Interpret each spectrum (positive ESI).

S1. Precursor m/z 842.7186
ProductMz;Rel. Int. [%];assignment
93.0691;7;C7H9+
95.0850;30;C7H11+
97.1008;8;C7H13+
107.0853;10;C8H11+
109.1006;22;C8H13+
121.1009;17;C9H13+
123.1161;13;C9H15+
135.1165;26;C10H15+
137.1323;8;C10H17+
149.1325;16;C11H17+
237.2209;20;C16H29O+
261.2201;10;C18H29O+
545.4545;22;C35H61O4+
547.4699;26;C35H63O4+
559.4706;64;C36H63O4+
571.4711;100;C37H63O4+
573.4872;13;C37H65O4+
824.8060;9;
Call: [M+NH4]+ of TG 50:5, C53H92O6 (rule-based lipid annotation). Only the total of carbons and double bonds is known. Retention time: 1587 s.

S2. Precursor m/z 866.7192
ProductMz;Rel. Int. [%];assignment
91.0537;35;C7H7+
93.0693;42;C7H9+
95.0850;56;C7H11+
105.0694;35;C8H9+
107.0850;35;C8H11+
109.1007;34;C8H13+
119.0851;49;C9H11+
121.1008;61;C9H13+
133.1008;43;C10H13+
135.1166;39;C10H15+
147.1166;34;C11H15+
161.1321;76;C12H17+
163.1477;35;C12H19+
313.2729;65;C19H37O3+
571.4706;85;C37H63O4+
573.4861;100;C37H65O4+
593.4554;51;C39H61O4+
601.5167;36;C39H69O4+
Call: triacylglycerol; TG 52:7; C55H92O6; [M+NH4]+. Retention time: 1588 s.

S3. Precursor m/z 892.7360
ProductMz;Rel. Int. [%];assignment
91.0537;35;C7H7+
93.0694;44;C7H9+
95.0850;46;C7H11+
105.0695;30;C8H9+
107.0851;32;C8H11+
109.1008;30;C8H13+
119.0852;44;C9H11+
121.1008;54;C9H13+
133.1008;36;C10H13+
135.1165;42;C10H15+
159.1164;27;C12H15+
161.1321;72;C12H17+
163.1478;36;C12H19+
175.1479;26;C13H19+
339.2883;55;C21H39O3+
593.4559;41;C39H61O4+
597.4865;85;C39H65O4+
599.5024;100;C39H67O4+
Call: Lipid: TG 54:8 (C57H94O6, [M+NH4]+). Sum composition; the individual chains are not resolved. Retention time: 1590 s.

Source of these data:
Source given for the study: soil microbial community
MS platform: LTQ Orbitrap Velos Pro
Study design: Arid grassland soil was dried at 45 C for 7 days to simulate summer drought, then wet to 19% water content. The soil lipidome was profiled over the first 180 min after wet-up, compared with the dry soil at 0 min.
Run details: material: arid grassland soil; method: LC-MS/MS positive mode, reversed-phase lipidomics; time: 20 min after wet-up; treatment: rewetting with water to 19% gravimetric water
Study: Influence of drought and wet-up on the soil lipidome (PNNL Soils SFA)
Tags: soil lipidomics, drought, wet-up
Repository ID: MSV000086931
